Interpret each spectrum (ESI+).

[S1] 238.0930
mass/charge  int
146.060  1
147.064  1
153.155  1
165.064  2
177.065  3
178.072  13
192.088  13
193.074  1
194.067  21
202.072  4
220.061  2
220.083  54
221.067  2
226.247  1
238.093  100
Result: [M+H]+, C9H11N5O3, CC(O)C(O)c1cnc2[nH]c(N)nc(=O)c2n1, Biopterin [level 2]. (Organoheterocyclic compounds / Pteridines and derivatives). tR 328 s.
Fragment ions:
- 178.072 C7H8N5O+
- 192.088 C8H10N5O+
- 194.067 C7H8N5O2+
- 202.072 C9H8N5O+
- 220.083 C9H10N5O2+
- 221.067 C9H9N4O3+
- 238.093 C9H12N5O3+ precursor

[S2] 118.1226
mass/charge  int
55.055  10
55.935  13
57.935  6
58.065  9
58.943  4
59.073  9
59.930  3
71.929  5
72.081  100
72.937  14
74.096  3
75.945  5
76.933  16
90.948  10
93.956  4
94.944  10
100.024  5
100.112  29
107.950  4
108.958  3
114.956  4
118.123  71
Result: Composition C6H16NO+; not identified further. Class: Organonitrogen compounds. tR 397 s.
Fragment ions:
- 55.055 C4H7+
- 58.065 C3H8N+
- 72.081 C4H10N+
- 100.112 C6H14N+
- 118.123 C6H16NO+ precursor
Structure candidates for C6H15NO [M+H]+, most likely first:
- N,N-Diethylethanolamine, CCN(CC)CCO, p=0.27
- something else, p=0.73

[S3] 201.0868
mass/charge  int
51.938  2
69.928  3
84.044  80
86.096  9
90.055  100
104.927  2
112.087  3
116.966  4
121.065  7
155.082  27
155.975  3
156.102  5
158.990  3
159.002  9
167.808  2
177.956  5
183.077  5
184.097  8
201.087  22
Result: Composition C8H13N2O4+; not identified further. Class: Carboxylic acids and derivatives. tR 366 s.
Fragment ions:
- 84.044 C4H6NO+
- 86.096 C5H12N+
- 90.055 C3H8NO2+
- 155.082 C7H11N2O2+
- 183.077 C8H11N2O3+
- 201.087 C8H13N2O4+ precursor

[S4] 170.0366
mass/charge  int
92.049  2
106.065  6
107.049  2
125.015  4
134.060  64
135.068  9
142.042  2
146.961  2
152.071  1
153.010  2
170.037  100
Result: Composition C8H9ClNO+; not identified further. May be an in-source fragment. tR 361 s.
Fragment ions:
- 106.065 C7H8N+
- 125.015 C7H6Cl+
- 134.060 C8H8NO+
- 135.068 C8H9NO+•
- 170.037 C8H9ClNO+ precursor

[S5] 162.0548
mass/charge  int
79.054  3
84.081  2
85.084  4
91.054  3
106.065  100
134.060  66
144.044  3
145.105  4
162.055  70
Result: Composition C9H8NO2+; not identified further. tR 407 s.
Fragment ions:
- 106.065 C7H8N+
- 134.060 C8H8NO+
- 162.055 C9H8NO2+ precursor

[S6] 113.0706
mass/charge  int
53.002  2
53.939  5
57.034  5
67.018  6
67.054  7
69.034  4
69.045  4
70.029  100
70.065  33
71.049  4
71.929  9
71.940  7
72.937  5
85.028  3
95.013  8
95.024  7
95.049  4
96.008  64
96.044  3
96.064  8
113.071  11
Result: Composition C5H9N2O+; not identified further. tR 302 s.
Fragment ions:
- 57.034 C3H5O+
- 67.018 C4H3O+
- 69.034 C4H5O+
- 69.045 C3H5N2+
- 70.029 C3H4NO+
- 70.065 C4H8N+
- 71.049 C4H7O+
- 113.071 C5H9N2O+ precursor
Structure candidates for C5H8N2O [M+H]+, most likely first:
- 4,5-dimethyl-1,5-dihydroimidazol-2-one, CC1=NC(=O)NC1C, p=0.15
- 4-methyl-5,6-dihydro-1H-pyrimidin-2-one, CC1=NC(=O)NCC1, p=0.11
- 2,4-dimethyl-1,2-dihydroimidazol-5-one, CC1=NC(C)NC1=O, p=0.08
- 2-methyl-2,3-dihydro-1H-pyrimidin-4-one, CC1NC=CC(=O)N1, p=0.06
- something else, p=0.60

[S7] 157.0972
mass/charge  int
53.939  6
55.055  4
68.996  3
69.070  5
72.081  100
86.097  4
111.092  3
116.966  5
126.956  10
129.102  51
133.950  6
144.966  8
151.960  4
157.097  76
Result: Composition C7H13N2O2+; not identified further. tR 390 s.
Fragment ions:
- 55.055 C4H7+
- 69.070 C5H9+
- 72.081 C4H10N+
- 129.102 C6H13N2O+
- 157.097 C7H13N2O2+ precursor

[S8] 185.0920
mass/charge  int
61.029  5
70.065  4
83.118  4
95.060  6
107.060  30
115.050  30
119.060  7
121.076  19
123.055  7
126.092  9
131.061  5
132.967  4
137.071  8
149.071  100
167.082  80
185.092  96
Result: C8H13N2O3+; most likely C8H12N2O3 as [M+H]+. No structure assigned. Class: Diazines. tR 362 s.
Fragment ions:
- 61.029 C2H5O2+
- 95.060 C5H7N2+
- 107.060 C6H7N2+
- 115.050 C4H7N2O2+
- 119.060 C7H7N2+
- 121.076 C7H9N2+
- 123.055 C6H7N2O+
- 126.092 C7H12NO+
- 131.061 C8H7N2+
- 137.071 C7H9N2O+
- 149.071 C8H9N2O+
- 167.082 C8H11N2O2+
- 185.092 C8H13N2O3+ precursor
Structure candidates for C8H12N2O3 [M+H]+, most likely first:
- 4-pyrazin-2-ylbutane-1,2,3-triol, OCC(O)C(O)Cc1cnccn1, p=0.18
- 3-[3-(hydroxymethyl)pyrazin-2-yl]propane-1,2-diol, OCc1nccnc1CC(O)CO, p=0.18
- something else, p=0.64

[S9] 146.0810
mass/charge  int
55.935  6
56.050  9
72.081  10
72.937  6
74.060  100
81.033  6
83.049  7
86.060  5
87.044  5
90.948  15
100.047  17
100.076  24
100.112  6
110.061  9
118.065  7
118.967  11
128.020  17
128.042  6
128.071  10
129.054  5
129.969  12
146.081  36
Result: Composition C6H12NO3+; not identified further. tR 339 s.
Fragment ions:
- 56.050 C3H6N+
- 72.081 C4H10N+
- 74.060 C3H8NO+
- 81.033 C5H5O+
- 83.049 C5H7O+
- 86.060 C4H8NO+
- 87.044 C4H7O2+
- 100.076 C5H10NO+
- 110.061 C6H8NO+
- 128.071 C6H10NO2+
- 129.054 C6H9O3+
- 146.081 C6H12NO3+ precursor

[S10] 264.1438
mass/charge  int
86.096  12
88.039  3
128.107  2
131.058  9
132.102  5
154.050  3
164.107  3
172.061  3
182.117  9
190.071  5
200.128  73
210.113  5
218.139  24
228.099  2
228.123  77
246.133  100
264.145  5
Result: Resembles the [M+H]+ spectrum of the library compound (CC(C)CC(NC(C=O)C(O)C(O)C(O)CO)C(=O)O, m/z 294.1547); the precursor differs by -CH2O. (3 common, 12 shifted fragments) Likely C11H21NO6, observed as [M+H]+. The link is tentative. tR 411 s.
Fragment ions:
- 86.096 C5H12N+
- 88.039 C3H6NO2+
- 128.107 C7H14NO+
- 132.102 C6H14NO2+
- 164.107 C10H14NO+
- 182.117 C10H16NO2+
- 190.071 C7H12NO5+
- 200.128 C10H18NO3+
- 210.113 C11H16NO3+
- 218.139 C10H20NO4+
- 228.123 C11H18NO4+
- 246.133 C11H20NO5+
- 264.145 C11H22NO6+ precursor

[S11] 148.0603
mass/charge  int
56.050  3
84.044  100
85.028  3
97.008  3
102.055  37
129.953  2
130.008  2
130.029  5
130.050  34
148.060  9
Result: Level 2: glutamic acid | C5H9NO4 | [M+H]+ | NC(CCC(=O)O)C(=O)O. Compound class: Organic acids and derivatives > Carboxylic acids and derivatives. tR 359 s.
Fragment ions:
- 56.050 C3H6N+
- 84.044 C4H6NO+
- 85.028 C4H5O2+
- 102.055 C4H8NO2+
- 130.050 C5H8NO3+
- 148.060 C5H10NO4+ precursor

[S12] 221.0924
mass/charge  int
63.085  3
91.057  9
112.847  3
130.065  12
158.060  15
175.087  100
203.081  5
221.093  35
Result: Composition C11H13N2O3+; not identified further. tR 395 s.
Fragment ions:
- 130.065 C9H8N+
- 158.060 C10H8NO+
- 175.087 C10H11N2O+
- 203.081 C11H11N2O2+
- 221.093 C11H13N2O3+ precursor

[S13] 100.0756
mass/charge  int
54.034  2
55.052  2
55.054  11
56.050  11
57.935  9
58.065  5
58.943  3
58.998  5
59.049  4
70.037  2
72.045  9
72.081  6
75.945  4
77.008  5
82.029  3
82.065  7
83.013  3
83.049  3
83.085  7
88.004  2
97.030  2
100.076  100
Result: Composition C5H10NO+; not identified further. tR 335 s.
Fragment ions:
- 54.034 C3H4N+
- 55.054 C4H7+
- 56.050 C3H6N+
- 58.065 C3H8N+
- 59.049 C3H7O+
- 72.045 C3H6NO+
- 72.081 C4H10N+
- 82.065 C5H8N+
- 83.049 C5H7O+
- 100.076 C5H10NO+ precursor

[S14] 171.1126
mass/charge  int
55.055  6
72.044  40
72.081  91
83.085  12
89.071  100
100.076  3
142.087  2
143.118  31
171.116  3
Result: Composition C8H15N2O2+; not identified further. Class: Carboxylic acids and derivatives. tR 380 s.
Fragment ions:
- 55.055 C4H7+
- 72.044 C3H6NO+
- 72.081 C4H10N+
- 83.085 C6H11+
- 89.071 C3H9N2O+
- 143.118 C7H15N2O+

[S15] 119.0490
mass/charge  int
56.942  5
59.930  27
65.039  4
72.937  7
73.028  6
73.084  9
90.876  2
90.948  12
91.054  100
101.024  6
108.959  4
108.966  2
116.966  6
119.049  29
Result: Composition C8H7O+; not identified further. tR 298 s.
Fragment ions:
- 65.039 C5H5+
- 91.054 C7H7+
- 119.049 C8H7O+ precursor
Structure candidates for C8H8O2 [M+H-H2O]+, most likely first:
- Phenylacetic acid, O=C(O)Cc1ccccc1, p=0.30
- something else, p=0.70

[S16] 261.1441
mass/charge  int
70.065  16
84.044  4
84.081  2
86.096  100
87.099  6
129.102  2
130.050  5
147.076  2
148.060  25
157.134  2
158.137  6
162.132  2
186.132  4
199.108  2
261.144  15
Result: Level 2: Leu-Glu | C11H20N2O5 | [M+H]+ | CC(C)CC(N)C(=O)NC(CCC(=O)O)C(=O)O Regioisomers cannot be ruled out by MS2. Compound class: Carboxylic acids and derivatives. tR 414 s.
Fragment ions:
- 70.065 C4H8N+
- 84.044 C4H6NO+
- 84.081 C5H10N+
- 86.096 C5H12N+
- 129.102 C6H13N2O+
- 130.050 C5H8NO3+
- 147.076 C5H11N2O3+
- 148.060 C5H10NO4+
- 261.144 C11H21N2O5+ precursor

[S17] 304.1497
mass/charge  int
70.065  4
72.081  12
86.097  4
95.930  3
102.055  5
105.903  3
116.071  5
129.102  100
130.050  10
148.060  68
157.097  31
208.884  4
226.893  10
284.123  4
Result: C12H22N3O6+; most likely C12H21N3O6 as [M+H]+. No structure assigned. tR 368 s.
Fragment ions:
- 70.065 C4H8N+
- 72.081 C4H10N+
- 102.055 C4H8NO2+
- 116.071 C5H10NO2+
- 129.102 C6H13N2O+
- 130.050 C5H8NO3+
- 148.060 C5H10NO4+
- 157.097 C7H13N2O2+
Structure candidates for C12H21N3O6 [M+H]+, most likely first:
- Gly-Val-Glu, CC(C)C(NC(=O)CN)C(=O)NC(CCC(=O)O)C(=O)O, p=0.49
- Val-Gly-Glu, CC(C)C(N)C(=O)NCC(=O)NC(CCC(=O)O)C(=O)O, p=0.05
- something else, p=0.46

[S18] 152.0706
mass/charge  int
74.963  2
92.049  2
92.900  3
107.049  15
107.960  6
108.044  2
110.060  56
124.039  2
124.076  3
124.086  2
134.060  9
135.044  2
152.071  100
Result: Composition C8H10NO2+; not identified further. tR 317 s.
Fragment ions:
- 107.049 C7H7O+
- 110.060 C6H8NO+
- 124.076 C7H10NO+
- 134.060 C8H8NO+
- 135.044 C8H7O2+
- 152.071 C8H10NO2+ precursor

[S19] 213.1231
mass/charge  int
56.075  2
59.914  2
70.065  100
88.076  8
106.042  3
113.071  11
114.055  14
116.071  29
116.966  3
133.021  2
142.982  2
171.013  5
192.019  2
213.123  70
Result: C10H17N2O3+; most likely C10H16N2O3 as [M+H]+. No structure assigned. Class: Carboxylic acids and derivatives. tR 299 s.
Fragment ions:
- 70.065 C4H8N+
- 88.076 C4H10NO+
- 113.071 C5H9N2O+
- 114.055 C5H8NO2+
- 116.071 C5H10NO2+
- 213.123 C10H17N2O3+ precursor
Structure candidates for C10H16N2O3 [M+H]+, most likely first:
- Pro-Pro, O=C(O)C1CCCN1C(=O)C1CCCN1, p=0.58
- something else, p=0.42

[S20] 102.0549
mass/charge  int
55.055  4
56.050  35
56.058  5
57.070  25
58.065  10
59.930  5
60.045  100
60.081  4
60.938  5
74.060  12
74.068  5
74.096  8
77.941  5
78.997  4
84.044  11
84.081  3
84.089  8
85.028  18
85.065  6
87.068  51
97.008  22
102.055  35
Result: Composition C4H8NO2+; not identified further. tR 339 s.
Fragment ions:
- 56.050 C3H6N+
- 58.065 C3H8N+
- 60.045 C2H6NO+
- 74.060 C3H8NO+
- 84.044 C4H6NO+
- 85.028 C4H5O2+
- 102.055 C4H8NO2+ precursor

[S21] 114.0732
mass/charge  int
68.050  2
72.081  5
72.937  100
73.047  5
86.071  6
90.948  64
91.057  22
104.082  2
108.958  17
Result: Unknown. tR 327 s.

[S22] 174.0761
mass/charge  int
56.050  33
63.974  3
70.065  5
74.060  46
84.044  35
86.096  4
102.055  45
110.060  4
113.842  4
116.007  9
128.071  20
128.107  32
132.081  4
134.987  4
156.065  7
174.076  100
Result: Composition C7H12NO4+; not identified further. Class: Carboxylic acids and derivatives. tR 338 s.
Fragment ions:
- 56.050 C3H6N+
- 70.065 C4H8N+
- 74.060 C3H8NO+
- 84.044 C4H6NO+
- 86.096 C5H12N+
- 102.055 C4H8NO2+
- 110.060 C6H8NO+
- 128.071 C6H10NO2+
- 156.065 C7H10NO3+
- 174.076 C7H12NO4+ precursor
Structure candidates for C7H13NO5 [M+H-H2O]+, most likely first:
- N-lactoylthreonine, CC(O)C(=O)NC(C(=O)O)C(C)O, p=0.05
- 2-amino-3-(2-hydroxypropanoyloxy)butanoic acid, CC(O)C(=O)OC(C)C(N)C(=O)O, p=0.04
- 2-[(2S,3R)-2-amino-3-hydroxybutanoyl]oxypropanoic acid, CC(OC(=O)C(N)C(C)O)C(=O)O, p=0.03
- something else, p=0.88

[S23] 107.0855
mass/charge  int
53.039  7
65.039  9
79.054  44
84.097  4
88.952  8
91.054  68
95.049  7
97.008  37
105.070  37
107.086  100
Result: Composition C8H11+; not identified further. tR 363 s.
Fragment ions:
- 53.039 C4H5+
- 65.039 C5H5+
- 79.054 C6H7+
- 91.054 C7H7+
- 107.086 C8H11+ precursor
Structure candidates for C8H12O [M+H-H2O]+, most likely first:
- 2,5-dimethylcyclohexa-2,4-dien-1-ol, CC1=CC=C(C)C(O)C1, p=0.07
- 1,5-dimethylcyclohexa-2,4-dien-1-ol, CC1=CC=CC(C)(O)C1, p=0.06
- 1,4-dimethylcyclohexa-2,4-dien-1-ol, CC1=CCC(C)(O)C=C1, p=0.05
- something else, p=0.82

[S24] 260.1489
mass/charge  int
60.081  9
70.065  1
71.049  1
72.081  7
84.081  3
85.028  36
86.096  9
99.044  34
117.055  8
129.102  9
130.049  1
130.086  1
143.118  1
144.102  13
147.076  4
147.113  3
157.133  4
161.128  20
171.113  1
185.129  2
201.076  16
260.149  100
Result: Fragments are those of a acylcarnitine. Mass fits CAR 5:1;O, C12H21NO5, as [M+H]+. tR 412 s.
Fragment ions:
- 60.081 C3H10N+
- 72.081 C4H10N+
- 84.081 C5H10N+
- 85.028 C4H5O2+
- 86.096 C5H12N+
- 99.044 C5H7O2+
- 117.055 C5H9O3+
- 144.102 C7H14NO2+
- 201.076 C9H13O5+
- 260.149 C12H22NO5+ precursor

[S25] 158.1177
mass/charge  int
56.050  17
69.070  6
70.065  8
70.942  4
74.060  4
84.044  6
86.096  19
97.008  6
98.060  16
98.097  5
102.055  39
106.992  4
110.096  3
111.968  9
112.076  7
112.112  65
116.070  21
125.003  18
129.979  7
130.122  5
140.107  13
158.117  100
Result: C8H16NO2+; most likely C8H15NO2 as [M+H]+. No structure assigned. tR 319 s.
Fragment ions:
- 56.050 C3H6N+
- 69.070 C5H9+
- 70.065 C4H8N+
- 74.060 C3H8NO+
- 84.044 C4H6NO+
- 86.096 C5H12N+
- 98.060 C5H8NO+
- 98.097 C6H12N+
- 102.055 C4H8NO2+
- 110.096 C7H12N+
- 112.076 C6H10NO+
- 112.112 C7H14N+
- 116.070 C5H10NO2+
- 130.122 C7H16NO+
- 140.107 C8H14NO+
- 158.117 C8H16NO2+ precursor

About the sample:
Organism: Homo sapiens
Preparation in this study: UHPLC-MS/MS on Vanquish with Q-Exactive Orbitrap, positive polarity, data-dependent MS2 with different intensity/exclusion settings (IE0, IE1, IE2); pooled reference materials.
Material: vaginal fluid
Method: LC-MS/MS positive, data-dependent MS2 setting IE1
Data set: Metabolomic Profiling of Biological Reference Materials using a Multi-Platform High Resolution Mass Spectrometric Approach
